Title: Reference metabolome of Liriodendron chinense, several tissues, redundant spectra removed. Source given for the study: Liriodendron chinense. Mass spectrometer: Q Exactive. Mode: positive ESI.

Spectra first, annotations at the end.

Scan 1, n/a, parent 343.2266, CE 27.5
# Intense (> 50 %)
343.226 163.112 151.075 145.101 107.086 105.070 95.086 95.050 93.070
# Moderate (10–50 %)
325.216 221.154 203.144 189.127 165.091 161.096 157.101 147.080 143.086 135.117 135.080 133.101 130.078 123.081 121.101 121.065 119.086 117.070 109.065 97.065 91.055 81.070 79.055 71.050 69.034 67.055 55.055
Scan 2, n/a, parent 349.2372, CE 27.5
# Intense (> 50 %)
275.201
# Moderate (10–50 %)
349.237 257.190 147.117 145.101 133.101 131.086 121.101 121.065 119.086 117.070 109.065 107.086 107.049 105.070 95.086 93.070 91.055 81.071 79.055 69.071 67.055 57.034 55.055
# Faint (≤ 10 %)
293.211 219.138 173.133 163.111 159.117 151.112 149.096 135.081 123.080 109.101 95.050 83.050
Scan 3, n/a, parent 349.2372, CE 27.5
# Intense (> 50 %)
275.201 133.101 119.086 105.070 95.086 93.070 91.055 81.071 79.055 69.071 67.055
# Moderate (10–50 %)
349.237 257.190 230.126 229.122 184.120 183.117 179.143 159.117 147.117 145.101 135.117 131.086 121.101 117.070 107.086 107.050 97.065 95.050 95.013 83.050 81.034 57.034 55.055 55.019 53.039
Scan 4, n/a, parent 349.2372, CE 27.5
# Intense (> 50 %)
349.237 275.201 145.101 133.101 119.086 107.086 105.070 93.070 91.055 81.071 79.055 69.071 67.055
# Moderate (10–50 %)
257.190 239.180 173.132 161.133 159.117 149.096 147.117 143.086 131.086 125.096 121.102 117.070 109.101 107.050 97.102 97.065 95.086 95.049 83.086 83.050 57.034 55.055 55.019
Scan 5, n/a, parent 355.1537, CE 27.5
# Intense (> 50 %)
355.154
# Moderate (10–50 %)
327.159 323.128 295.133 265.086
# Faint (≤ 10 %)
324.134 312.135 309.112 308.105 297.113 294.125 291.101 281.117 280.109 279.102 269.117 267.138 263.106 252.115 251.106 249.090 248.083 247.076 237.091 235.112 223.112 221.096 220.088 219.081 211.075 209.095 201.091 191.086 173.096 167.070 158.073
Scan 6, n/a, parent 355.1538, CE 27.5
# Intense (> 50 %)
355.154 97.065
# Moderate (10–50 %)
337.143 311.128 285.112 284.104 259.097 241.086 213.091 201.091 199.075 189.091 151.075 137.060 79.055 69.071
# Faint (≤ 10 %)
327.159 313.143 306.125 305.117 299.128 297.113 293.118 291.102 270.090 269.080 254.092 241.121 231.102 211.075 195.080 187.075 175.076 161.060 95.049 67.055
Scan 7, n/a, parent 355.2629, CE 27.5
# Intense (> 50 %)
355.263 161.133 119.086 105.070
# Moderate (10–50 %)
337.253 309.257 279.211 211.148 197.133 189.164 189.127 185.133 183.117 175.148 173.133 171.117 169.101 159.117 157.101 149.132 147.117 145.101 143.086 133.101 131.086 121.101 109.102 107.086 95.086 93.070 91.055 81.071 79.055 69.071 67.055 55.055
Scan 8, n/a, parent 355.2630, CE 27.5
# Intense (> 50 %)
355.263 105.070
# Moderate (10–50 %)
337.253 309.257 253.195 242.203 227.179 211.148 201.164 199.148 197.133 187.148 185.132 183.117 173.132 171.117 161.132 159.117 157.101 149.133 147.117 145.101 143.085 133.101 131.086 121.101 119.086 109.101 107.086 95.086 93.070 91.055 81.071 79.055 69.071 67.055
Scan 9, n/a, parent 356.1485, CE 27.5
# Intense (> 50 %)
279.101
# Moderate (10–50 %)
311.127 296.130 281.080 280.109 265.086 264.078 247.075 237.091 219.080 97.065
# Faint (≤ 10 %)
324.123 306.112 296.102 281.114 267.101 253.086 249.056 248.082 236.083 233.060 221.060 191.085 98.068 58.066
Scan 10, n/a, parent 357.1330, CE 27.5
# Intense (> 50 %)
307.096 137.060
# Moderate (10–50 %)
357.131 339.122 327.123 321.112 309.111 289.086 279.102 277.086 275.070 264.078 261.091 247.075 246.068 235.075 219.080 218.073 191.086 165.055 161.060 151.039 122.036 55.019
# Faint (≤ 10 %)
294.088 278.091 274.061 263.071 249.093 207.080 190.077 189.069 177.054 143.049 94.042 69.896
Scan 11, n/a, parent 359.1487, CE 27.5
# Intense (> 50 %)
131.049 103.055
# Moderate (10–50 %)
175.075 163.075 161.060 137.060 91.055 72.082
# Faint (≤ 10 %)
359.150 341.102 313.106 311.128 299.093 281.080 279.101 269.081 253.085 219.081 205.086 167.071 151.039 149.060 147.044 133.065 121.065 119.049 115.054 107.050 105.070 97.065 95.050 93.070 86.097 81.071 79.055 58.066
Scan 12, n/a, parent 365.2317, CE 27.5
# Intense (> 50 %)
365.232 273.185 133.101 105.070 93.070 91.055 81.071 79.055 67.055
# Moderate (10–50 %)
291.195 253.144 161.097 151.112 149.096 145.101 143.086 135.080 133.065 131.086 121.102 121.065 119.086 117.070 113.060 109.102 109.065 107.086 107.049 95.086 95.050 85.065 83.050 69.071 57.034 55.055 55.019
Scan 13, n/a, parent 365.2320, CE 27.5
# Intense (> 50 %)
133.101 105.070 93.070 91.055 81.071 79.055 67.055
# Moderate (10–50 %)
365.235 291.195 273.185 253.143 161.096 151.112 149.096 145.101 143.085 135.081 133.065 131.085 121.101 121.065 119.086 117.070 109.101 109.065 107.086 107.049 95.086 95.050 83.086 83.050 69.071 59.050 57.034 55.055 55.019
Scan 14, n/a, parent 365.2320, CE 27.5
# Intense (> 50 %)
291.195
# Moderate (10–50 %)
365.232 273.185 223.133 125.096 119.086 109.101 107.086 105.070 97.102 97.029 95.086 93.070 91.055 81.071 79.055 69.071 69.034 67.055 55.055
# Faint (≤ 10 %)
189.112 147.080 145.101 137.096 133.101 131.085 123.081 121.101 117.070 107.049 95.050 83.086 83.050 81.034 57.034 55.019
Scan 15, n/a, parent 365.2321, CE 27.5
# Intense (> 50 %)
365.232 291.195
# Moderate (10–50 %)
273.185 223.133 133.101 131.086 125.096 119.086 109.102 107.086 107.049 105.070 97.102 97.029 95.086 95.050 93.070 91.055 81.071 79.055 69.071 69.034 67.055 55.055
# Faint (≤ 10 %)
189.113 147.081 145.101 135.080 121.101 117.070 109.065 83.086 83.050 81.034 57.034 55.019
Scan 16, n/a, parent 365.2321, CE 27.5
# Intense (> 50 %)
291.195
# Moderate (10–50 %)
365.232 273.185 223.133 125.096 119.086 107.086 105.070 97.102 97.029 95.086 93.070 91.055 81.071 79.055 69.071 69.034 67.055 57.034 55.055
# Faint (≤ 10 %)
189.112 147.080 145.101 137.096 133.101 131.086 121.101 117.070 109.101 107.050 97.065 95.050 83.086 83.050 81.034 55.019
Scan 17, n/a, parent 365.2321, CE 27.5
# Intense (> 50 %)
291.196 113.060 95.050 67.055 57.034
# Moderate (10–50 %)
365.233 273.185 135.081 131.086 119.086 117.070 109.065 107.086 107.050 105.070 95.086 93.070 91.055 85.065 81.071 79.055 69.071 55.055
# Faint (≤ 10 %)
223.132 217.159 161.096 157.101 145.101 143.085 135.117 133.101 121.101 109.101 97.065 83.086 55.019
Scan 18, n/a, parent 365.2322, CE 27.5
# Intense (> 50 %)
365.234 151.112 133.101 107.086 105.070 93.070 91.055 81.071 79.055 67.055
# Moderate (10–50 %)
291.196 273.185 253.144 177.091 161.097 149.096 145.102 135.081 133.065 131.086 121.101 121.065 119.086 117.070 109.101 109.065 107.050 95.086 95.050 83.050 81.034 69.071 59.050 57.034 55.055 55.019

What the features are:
1 (343.2266): Ion formula C22H31O3+; adduct and structure open.
Fragment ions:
- 55.055: C4H7+
- 67.055: C5H7+
- 69.034: C4H5O+
- 71.050: C4H7O+
- 79.055: C6H7+
- 81.070: C6H9+
- 91.055: C7H7+
- 93.070: C7H9+
- 95.050: C6H7O+
- 95.086: C7H11+
- 97.065: C6H9O+
- 105.070: C8H9+
- 107.086: C8H11+
- 109.065: C7H9O+
- 117.070: C9H9+
- 119.086: C9H11+
- 121.065: C8H9O+
- 121.101: C9H13+
- 123.081: C8H11O+
- 130.078: C10H10+•
- 133.101: C10H13+
- 135.080: C9H11O+
- 135.117: C10H15+
- 143.086: C11H11+
- 145.101: C11H13+ (loss of C11H18O3)
- 147.080: C10H11O+ (loss of C12H20O2)
- 151.075: C9H11O2+ (loss of C13H20O)
- 157.101: C12H13+ (loss of C10H18O3)
- 161.096: C11H13O+ (loss of C11H18O2)
- 163.112: C11H15O+ (loss of C11H16O2)
- 165.091: C10H13O2+ (loss of C12H18O)
- 189.127: C13H17O+ (loss of C9H14O2)
- 203.144: C14H19O+ (loss of C8H12O2)
- 221.154: C14H21O2+ (loss of C8H10O)
- 325.216: C22H29O2+ (loss of H2O)
- 343.226: precursor
2 (349.2372): Ion formula C21H33O4+; adduct and structure open.
Fragment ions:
- 55.055: C4H7+
- 57.034: C3H5O+
- 67.055: C5H7+
- 69.071: C5H9+
- 79.055: C6H7+
- 81.071: C6H9+
- 83.050: C5H7O+
- 91.055: C7H7+
- 93.070: C7H9+
- 95.050: C6H7O+
- 95.086: C7H11+
- 105.070: C8H9+
- 107.049: C7H7O+
- 107.086: C8H11+
- 109.065: C7H9O+
- 109.101: C8H13+
- 117.070: C9H9+
- 119.086: C9H11+
- 121.065: C8H9O+
- 121.101: C9H13+
- 123.080: C8H11O+
- 131.086: C10H11+
- 133.101: C10H13+
- 135.081: C9H11O+
- 145.101: C11H13+
- 147.117: C11H15+
- 149.096: C10H13O+
- 151.112: C10H15O+ (loss of C11H18O3)
- 159.117: C12H15+ (loss of C9H18O4)
- 163.111: C11H15O+ (loss of C10H18O3)
- 173.133: C13H17+ (loss of C8H16O4)
- 219.138: C14H19O2+ (loss of C7H14O2)
- 257.190: C18H25O+ (loss of C3H8O3)
- 275.201: C18H27O2+ (loss of C3H6O2)
- 293.211: C18H29O3+ (loss of C3H4O)
- 349.237: precursor
Chance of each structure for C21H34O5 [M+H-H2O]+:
- 0.38 CCC=CCC1C(=O)C=CC1CCCCCCCC(=O)OCC(O)CO
- 0.62 other
3 (349.2372): Ion formula C21H33O4+; adduct and structure open.
Fragment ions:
- 53.039: C4H5+
- 55.019: C3H3O+
- 55.055: C4H7+
- 57.034: C3H5O+
- 67.055: C5H7+
- 69.071: C5H9+
- 79.055: C6H7+
- 81.034: C5H5O+
- 81.071: C6H9+
- 83.050: C5H7O+
- 91.055: C7H7+
- 93.070: C7H9+
- 95.013: C5H3O2+
- 95.050: C6H7O+
- 95.086: C7H11+
- 97.065: C6H9O+
- 105.070: C8H9+
- 107.050: C7H7O+
- 107.086: C8H11+
- 117.070: C9H9+
- 119.086: C9H11+
- 121.101: C9H13+
- 131.086: C10H11+
- 133.101: C10H13+
- 135.117: C10H15+
- 145.101: C11H13+
- 147.117: C11H15+
- 159.117: C12H15+ (loss of C9H18O4)
- 179.143: C12H19O+ (loss of C9H14O3)
- 183.117: C14H15+ (loss of C7H18O4)
- 257.190: C18H25O+ (loss of C3H8O3)
- 275.201: C18H27O2+ (loss of C3H6O2)
- 349.237: precursor
Chance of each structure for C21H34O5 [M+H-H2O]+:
- 0.38 CCC=CCC1C(=O)C=CC1CCCCCCCC(=O)OCC(O)CO
- 0.62 other
4 (349.2372): Ion formula C21H33O4+; adduct and structure open.
Fragment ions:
- 55.019: C3H3O+
- 55.055: C4H7+
- 57.034: C3H5O+
- 67.055: C5H7+
- 69.071: C5H9+
- 79.055: C6H7+
- 81.071: C6H9+
- 83.050: C5H7O+
- 83.086: C6H11+
- 91.055: C7H7+
- 93.070: C7H9+
- 95.049: C6H7O+
- 95.086: C7H11+
- 97.065: C6H9O+
- 97.102: C7H13+
- 105.070: C8H9+
- 107.050: C7H7O+
- 107.086: C8H11+
- 109.101: C8H13+
- 117.070: C9H9+
- 119.086: C9H11+
- 121.102: C9H13+
- 125.096: C8H13O+
- 131.086: C10H11+
- 133.101: C10H13+
- 143.086: C11H11+
- 145.101: C11H13+
- 147.117: C11H15+
- 149.096: C10H13O+
- 159.117: C12H15+ (loss of C9H18O4)
- 161.133: C12H17+ (loss of C9H16O4)
- 173.132: C13H17+ (loss of C8H16O4)
- 239.180: C18H23+ (loss of C3H10O4)
- 257.190: C18H25O+ (loss of C3H8O3)
- 275.201: C18H27O2+ (loss of C3H6O2)
- 349.237: precursor
Chance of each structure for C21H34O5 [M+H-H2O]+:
- 0.38 CCC=CCC1C(=O)C=CC1CCCCCCCC(=O)OCC(O)CO
- 0.62 other
5 (355.1537): Ion formula C21H23O5+; adduct and structure open.
Fragment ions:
- 158.073: C11H10O+•
- 167.070: C9H11O3+ (loss of C12H12O2)
- 173.096: C12H13O+ (loss of C9H10O4)
- 191.086: C15H11+ (loss of C6H12O5)
- 201.091: C13H13O2+ (loss of C8H10O3)
- 209.095: C15H13O+ (loss of C6H10O4)
- 211.075: C14H11O2+ (loss of C7H12O3)
- 219.081: C16H11O+ (loss of C5H12O4)
- 220.088: C16H12O+•
- 221.096: C16H13O+ (loss of C5H10O4)
- 223.112: C16H15O+ (loss of C5H8O4)
- 235.112: C17H15O+ (loss of C4H8O4)
- 237.091: C16H13O2+ (loss of C5H10O3)
- 248.083: C17H12O2+•
- 251.106: C17H15O2+ (loss of C4H8O3)
- 252.115: C17H16O2+•
- 263.106: C18H15O2+ (loss of C3H8O3)
- 265.086: C17H13O3+ (loss of C4H10O2)
- 267.138: C18H19O2+ (loss of C3H4O3)
- 269.117: C17H17O3+ (loss of C4H6O2)
- 279.102: C18H15O3+ (loss of C3H8O2)
- 280.109: C18H16O3+•
- 281.117: C18H17O3+ (loss of C3H6O2)
- 291.101: C19H15O3+ (loss of C2H8O2)
- 294.125: C19H18O3+•
- 295.133: C19H19O3+ (loss of C2H4O2)
- 297.113: C18H17O4+ (loss of C3H6O)
- 308.105: C19H16O4+•
- 309.112: C19H17O4+ (loss of C2H6O)
- 312.135: C19H20O4+•
- 323.128: C20H19O4+ (loss of CH4O)
- 327.159: C20H23O4+ (loss of CO)
- 355.154: precursor
6 (355.1538): Ion formula C21H23O5+; adduct and structure open.
Fragment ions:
- 67.055: C5H7+
- 69.071: C5H9+
- 79.055: C6H7+
- 95.049: C6H7O+
- 97.065: C6H9O+
- 137.060: C8H9O2+
- 151.075: C9H11O2+
- 161.060: C10H9O2+ (loss of C11H14O3)
- 175.076: C11H11O2+ (loss of C10H12O3)
- 187.075: C12H11O2+ (loss of C9H12O3)
- 189.091: C12H13O2+ (loss of C9H10O3)
- 195.080: C14H11O+ (loss of C7H12O4)
- 199.075: C13H11O2+ (loss of C8H12O3)
- 201.091: C13H13O2+ (loss of C8H10O3)
- 211.075: C14H11O2+ (loss of C7H12O3)
- 213.091: C14H13O2+ (loss of C7H10O3)
- 231.102: C14H15O3+ (loss of C7H8O2)
- 241.086: C15H13O3+ (loss of C6H10O2)
- 259.097: C15H15O4+ (loss of C6H8O)
- 269.080: C16H13O4+ (loss of C5H10O)
- 284.104: C17H16O4+•
- 285.112: C17H17O4+ (loss of C4H6O)
- 291.102: C19H15O3+ (loss of C2H8O2)
- 293.118: C19H17O3+ (loss of C2H6O2)
- 297.113: C18H17O4+ (loss of C3H6O)
- 299.128: C18H19O4+ (loss of C3H4O)
- 305.117: C20H17O3+ (loss of CH6O2)
- 311.128: C19H19O4+ (loss of C2H4O)
- 313.143: C19H21O4+ (loss of C2H2O)
- 327.159: C20H23O4+ (loss of CO)
- 337.143: C21H21O4+ (loss of H2O)
- 355.154: precursor
7 (355.2629): Ion C24H35O2+, likely [M+H-2H2O]+ of C24H38O4; structure open. Likely class: Steroids and steroid derivatives.
Fragment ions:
- 55.055: C4H7+
- 67.055: C5H7+
- 69.071: C5H9+
- 79.055: C6H7+
- 81.071: C6H9+
- 91.055: C7H7+
- 93.070: C7H9+
- 95.086: C7H11+
- 105.070: C8H9+
- 107.086: C8H11+
- 109.102: C8H13+
- 119.086: C9H11+
- 121.101: C9H13+
- 131.086: C10H11+
- 133.101: C10H13+
- 143.086: C11H11+
- 145.101: C11H13+
- 147.117: C11H15+
- 149.132: C11H17+
- 157.101: C12H13+ (loss of C12H22O2)
- 159.117: C12H15+ (loss of C12H20O2)
- 161.133: C12H17+ (loss of C12H18O2)
- 169.101: C13H13+ (loss of C11H22O2)
- 171.117: C13H15+ (loss of C11H20O2)
- 173.133: C13H17+ (loss of C11H18O2)
- 175.148: C13H19+ (loss of C11H16O2)
- 183.117: C14H15+ (loss of C10H20O2)
- 185.133: C14H17+ (loss of C10H18O2)
- 189.127: C13H17O+ (loss of C11H18O)
- 189.164: C14H21+ (loss of C10H14O2)
- 197.133: C15H17+ (loss of C9H18O2)
- 211.148: C16H19+ (loss of C8H16O2)
- 279.211: C21H27+ (loss of C3H8O2)
- 337.253: C24H33O+ (loss of H2O)
- 355.263: precursor
Chance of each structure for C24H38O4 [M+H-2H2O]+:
- 0.23 Apocholic acid, CC(CCC(=O)O)C1CCC2=C3CCC4CC(O)CCC4(C)C3CC(O)C21C
- 0.04 7alpha,12alpha-Dihydroxy-5beta-chol-3-en-24-oic Acid, CC(CCC(=O)O)C1CCC2C3C(O)CC4C=CCCC4(C)C3CC(O)C12C
- 0.73 other
8 (355.2630): Ion formula C24H35O2+; adduct and structure open. Likely class: Steroids and steroid derivatives.
Fragment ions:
- 67.055: C5H7+
- 69.071: C5H9+
- 79.055: C6H7+
- 81.071: C6H9+
- 91.055: C7H7+
- 93.070: C7H9+
- 95.086: C7H11+
- 105.070: C8H9+
- 107.086: C8H11+
- 109.101: C8H13+
- 119.086: C9H11+
- 121.101: C9H13+
- 131.086: C10H11+
- 133.101: C10H13+
- 143.085: C11H11+
- 145.101: C11H13+
- 147.117: C11H15+
- 149.133: C11H17+
- 157.101: C12H13+ (loss of C12H22O2)
- 159.117: C12H15+ (loss of C12H20O2)
- 161.132: C12H17+ (loss of C12H18O2)
- 171.117: C13H15+ (loss of C11H20O2)
- 173.132: C13H17+ (loss of C11H18O2)
- 183.117: C14H15+ (loss of C10H20O2)
- 185.132: C14H17+ (loss of C10H18O2)
- 187.148: C14H19+ (loss of C10H16O2)
- 197.133: C15H17+ (loss of C9H18O2)
- 199.148: C15H19+ (loss of C9H16O2)
- 201.164: C15H21+ (loss of C9H14O2)
- 211.148: C16H19+ (loss of C8H16O2)
- 227.179: C17H23+ (loss of C7H12O2)
- 242.203: C18H26+•
- 253.195: C19H25+ (loss of C5H10O2)
- 309.257: C23H33+ (loss of CH2O2)
- 337.253: C24H33O+ (loss of H2O)
- 355.263: precursor
Chance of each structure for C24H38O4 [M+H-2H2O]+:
- 0.33 Apocholic acid, CC(CCC(=O)O)C1CCC2=C3CCC4CC(O)CCC4(C)C3CC(O)C21C
- 0.11 CC(CCC(=O)O)C1CCC2C3C(O)CC4CCC=CC4(C)C3CC(O)C12C
- 0.56 other
9 (356.1485): Ion formula C20H22NO5+; adduct and structure open.
Fragment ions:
- 58.066: C3H8N+
- 97.065: C6H9O+
- 219.080: C16H11O+ (loss of C4H11NO4)
- 221.060: C15H9O2+ (loss of C5H13NO3)
- 237.091: C16H13O2+ (loss of C4H9NO3)
- 247.075: C17H11O2+ (loss of C3H11NO3)
- 253.086: C16H13O3+ (loss of C4H9NO2)
- 264.078: C17H12O3+•
- 265.086: C17H13O3+ (loss of C3H9NO2)
- 279.101: C18H15O3+ (loss of C2H7NO2)
- 281.080: C17H13O4+ (loss of C3H9NO)
- 324.123: C19H18NO4+ (loss of CH4O)
10 (357.1330): Ion C20H21O6+, likely [M+H]+ of C20H20O6; structure open.
Fragment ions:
- 55.019: C3H3O+
- 122.036: C7H6O2+•
- 137.060: C8H9O2+
- 143.049: C10H7O+
- 151.039: C8H7O3+
- 161.060: C10H9O2+ (loss of C10H12O4)
- 165.055: C9H9O3+ (loss of C11H12O3)
- 177.054: C10H9O3+ (loss of C10H12O3)
- 189.069: C15H9+ (loss of C5H12O6)
- 191.086: C15H11+ (loss of C5H10O6)
- 207.080: C15H11O+ (loss of C5H10O5)
- 218.073: C16H10O+•
- 219.080: C16H11O+ (loss of C4H10O5)
- 235.075: C16H11O2+ (loss of C4H10O4)
- 246.068: C17H10O2+•
- 247.075: C17H11O2+ (loss of C3H10O4)
- 261.091: C18H13O2+ (loss of C2H8O4)
- 263.071: C17H11O3+ (loss of C3H10O3)
- 264.078: C17H12O3+•
- 275.070: C18H11O3+ (loss of C2H10O3)
- 277.086: C18H13O3+ (loss of C2H8O3)
- 279.102: C18H15O3+ (loss of C2H6O3)
- 289.086: C19H13O3+ (loss of CH8O3)
- 307.096: C19H15O4+ (loss of CH6O2)
- 321.112: C20H17O4+ (loss of 2 H2O)
- 327.123: C19H19O5+ (loss of CH2O)
- 339.122: C20H19O5+ (loss of H2O)
- 357.131: precursor
Chance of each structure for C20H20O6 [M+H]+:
- 0.43 Balanophonin, COc1cc(C2Oc3c(OC)cc(C=CC=O)cc3C2CO)ccc1O
- 0.04 COc1cc2c(cc1O)-c1c(OC)cc(C=CC=O)cc1C(CO)C2O
- 0.53 other
11 (359.1487): Ion formula C20H23O6+; adduct and structure open.
Fragment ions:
- 79.055: C6H7+
- 81.071: C6H9+
- 91.055: C7H7+
- 93.070: C7H9+
- 95.050: C6H7O+
- 103.055: C8H7+
- 105.070: C8H9+
- 107.050: C7H7O+
- 115.054: C9H7+
- 119.049: C8H7O+
- 121.065: C8H9O+
- 131.049: C9H7O+
- 133.065: C9H9O+
- 137.060: C8H9O2+
- 147.044: C9H7O2+
- 149.060: C9H9O2+
- 151.039: C8H7O3+
- 161.060: C10H9O2+ (loss of C10H14O4)
- 163.075: C10H11O2+ (loss of C10H12O4)
- 167.071: C9H11O3+ (loss of C11H12O3)
- 175.075: C11H11O2+ (loss of C9H12O4)
- 205.086: C12H13O3+ (loss of C8H10O3)
- 253.085: C16H13O3+ (loss of C4H10O3)
- 269.081: C16H13O4+ (loss of C4H10O2)
- 279.101: C18H15O3+ (loss of C2H8O3)
- 281.080: C17H13O4+ (loss of C3H10O2)
- 311.128: C19H19O4+ (loss of CH4O2)
- 359.150: precursor
12 (365.2317): Ion formula C21H33O5+; adduct and structure open.
Fragment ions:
- 55.019: C3H3O+
- 55.055: C4H7+
- 57.034: C3H5O+
- 67.055: C5H7+
- 69.071: C5H9+
- 79.055: C6H7+
- 81.071: C6H9+
- 83.050: C5H7O+
- 85.065: C5H9O+
- 91.055: C7H7+
- 93.070: C7H9+
- 95.050: C6H7O+
- 95.086: C7H11+
- 105.070: C8H9+
- 107.049: C7H7O+
- 107.086: C8H11+
- 109.065: C7H9O+
- 109.102: C8H13+
- 113.060: C6H9O2+
- 117.070: C9H9+
- 119.086: C9H11+
- 121.065: C8H9O+
- 121.102: C9H13+
- 131.086: C10H11+
- 133.065: C9H9O+
- 133.101: C10H13+
- 135.080: C9H11O+
- 143.086: C11H11+
- 145.101: C11H13+
- 149.096: C10H13O+
- 151.112: C10H15O+
- 161.097: C11H13O+
- 253.144: C14H21O4+ (loss of C7H12O)
- 273.185: C18H25O2+ (loss of C3H8O3)
- 291.195: C18H27O3+ (loss of C3H6O2)
- 365.232: precursor
13 (365.2320): Ion formula C21H33O5+; adduct and structure open.
Fragment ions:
- 55.019: C3H3O+
- 55.055: C4H7+
- 57.034: C3H5O+
- 59.050: C3H7O+
- 67.055: C5H7+
- 69.071: C5H9+
- 79.055: C6H7+
- 81.071: C6H9+
- 83.050: C5H7O+
- 83.086: C6H11+
- 91.055: C7H7+
- 93.070: C7H9+
- 95.050: C6H7O+
- 95.086: C7H11+
- 105.070: C8H9+
- 107.049: C7H7O+
- 107.086: C8H11+
- 109.065: C7H9O+
- 109.101: C8H13+
- 117.070: C9H9+
- 119.086: C9H11+
- 121.065: C8H9O+
- 121.101: C9H13+
- 131.085: C10H11+
- 133.065: C9H9O+
- 133.101: C10H13+
- 135.081: C9H11O+
- 143.085: C11H11+
- 145.101: C11H13+
- 149.096: C10H13O+
- 151.112: C10H15O+
- 161.096: C11H13O+
- 253.143: C14H21O4+ (loss of C7H12O)
- 273.185: C18H25O2+ (loss of C3H8O3)
- 291.195: C18H27O3+ (loss of C3H6O2)
- 365.235: precursor
14 (365.2320): Ion formula C21H33O5+; adduct and structure open.
Fragment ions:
- 55.019: C3H3O+
- 55.055: C4H7+
- 57.034: C3H5O+
- 67.055: C5H7+
- 69.034: C4H5O+
- 69.071: C5H9+
- 79.055: C6H7+
- 81.034: C5H5O+
- 81.071: C6H9+
- 83.050: C5H7O+
- 83.086: C6H11+
- 91.055: C7H7+
- 93.070: C7H9+
- 95.050: C6H7O+
- 95.086: C7H11+
- 97.029: C5H5O2+
- 97.102: C7H13+
- 105.070: C8H9+
- 107.049: C7H7O+
- 107.086: C8H11+
- 109.101: C8H13+
- 117.070: C9H9+
- 119.086: C9H11+
- 121.101: C9H13+
- 123.081: C8H11O+
- 125.096: C8H13O+
- 131.085: C10H11+
- 133.101: C10H13+
- 137.096: C9H13O+
- 145.101: C11H13+
- 147.080: C10H11O+
- 189.112: C9H17O4+ (loss of C12H16O)
- 223.133: C13H19O3+ (loss of C8H14O2)
- 273.185: C18H25O2+ (loss of C3H8O3)
- 291.195: C18H27O3+ (loss of C3H6O2)
- 365.232: precursor
15 (365.2321): Ion formula C21H33O5+; adduct and structure open.
Fragment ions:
- 55.019: C3H3O+
- 55.055: C4H7+
- 57.034: C3H5O+
- 67.055: C5H7+
- 69.034: C4H5O+
- 69.071: C5H9+
- 79.055: C6H7+
- 81.034: C5H5O+
- 81.071: C6H9+
- 83.050: C5H7O+
- 83.086: C6H11+
- 91.055: C7H7+
- 93.070: C7H9+
- 95.050: C6H7O+
- 95.086: C7H11+
- 97.029: C5H5O2+
- 97.102: C7H13+
- 105.070: C8H9+
- 107.049: C7H7O+
- 107.086: C8H11+
- 109.065: C7H9O+
- 109.102: C8H13+
- 117.070: C9H9+
- 119.086: C9H11+
- 121.101: C9H13+
- 125.096: C8H13O+
- 131.086: C10H11+
- 133.101: C10H13+
- 135.080: C9H11O+
- 145.101: C11H13+
- 147.081: C10H11O+
- 189.113: C9H17O4+ (loss of C12H16O)
- 223.133: C13H19O3+ (loss of C8H14O2)
- 273.185: C18H25O2+ (loss of C3H8O3)
- 291.195: C18H27O3+ (loss of C3H6O2)
- 365.232: precursor
16 (365.2321): Ion formula C21H33O5+; adduct and structure open.
Fragment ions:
- 55.019: C3H3O+
- 55.055: C4H7+
- 57.034: C3H5O+
- 67.055: C5H7+
- 69.034: C4H5O+
- 69.071: C5H9+
- 79.055: C6H7+
- 81.034: C5H5O+
- 81.071: C6H9+
- 83.050: C5H7O+
- 83.086: C6H11+
- 91.055: C7H7+
- 93.070: C7H9+
- 95.050: C6H7O+
- 95.086: C7H11+
- 97.029: C5H5O2+
- 97.065: C6H9O+
- 97.102: C7H13+
- 105.070: C8H9+
- 107.050: C7H7O+
- 107.086: C8H11+
- 109.101: C8H13+
- 117.070: C9H9+
- 119.086: C9H11+
- 121.101: C9H13+
- 125.096: C8H13O+
- 131.086: C10H11+
- 133.101: C10H13+
- 137.096: C9H13O+
- 145.101: C11H13+
- 147.080: C10H11O+
- 189.112: C9H17O4+ (loss of C12H16O)
- 223.133: C13H19O3+ (loss of C8H14O2)
- 273.185: C18H25O2+ (loss of C3H8O3)
- 291.195: C18H27O3+ (loss of C3H6O2)
- 365.232: precursor
17 (365.2321): Ion formula C21H33O5+; adduct and structure open.
Fragment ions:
- 55.019: C3H3O+
- 55.055: C4H7+
- 57.034: C3H5O+
- 67.055: C5H7+
- 69.071: C5H9+
- 79.055: C6H7+
- 81.071: C6H9+
- 83.086: C6H11+
- 85.065: C5H9O+
- 91.055: C7H7+
- 93.070: C7H9+
- 95.050: C6H7O+
- 95.086: C7H11+
- 97.065: C6H9O+
- 105.070: C8H9+
- 107.050: C7H7O+
- 107.086: C8H11+
- 109.065: C7H9O+
- 109.101: C8H13+
- 113.060: C6H9O2+
- 117.070: C9H9+
- 119.086: C9H11+
- 121.101: C9H13+
- 131.086: C10H11+
- 133.101: C10H13+
- 135.081: C9H11O+
- 135.117: C10H15+
- 143.085: C11H11+
- 145.101: C11H13+
- 157.101: C12H13+
- 161.096: C11H13O+
- 217.159: C15H21O+ (loss of C6H12O4)
- 273.185: C18H25O2+ (loss of C3H8O3)
- 291.196: C18H27O3+ (loss of C3H6O2)
- 365.233: precursor
18 (365.2322): Ion formula C21H33O5+; adduct and structure open.
Fragment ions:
- 55.019: C3H3O+
- 55.055: C4H7+
- 57.034: C3H5O+
- 59.050: C3H7O+
- 67.055: C5H7+
- 69.071: C5H9+
- 79.055: C6H7+
- 81.034: C5H5O+
- 81.071: C6H9+
- 83.050: C5H7O+
- 91.055: C7H7+
- 93.070: C7H9+
- 95.050: C6H7O+
- 95.086: C7H11+
- 105.070: C8H9+
- 107.050: C7H7O+
- 107.086: C8H11+
- 109.065: C7H9O+
- 109.101: C8H13+
- 117.070: C9H9+
- 119.086: C9H11+
- 121.065: C8H9O+
- 121.101: C9H13+
- 131.086: C10H11+
- 133.065: C9H9O+
- 133.101: C10H13+
- 135.081: C9H11O+
- 145.102: C11H13+
- 149.096: C10H13O+
- 151.112: C10H15O+
- 161.097: C11H13O+
- 177.091: C11H13O2+ (loss of C10H20O3)
- 253.144: C14H21O4+ (loss of C7H12O)
- 273.185: C18H25O2+ (loss of C3H8O3)
- 291.196: C18H27O3+ (loss of C3H6O2)
- 365.234: precursor
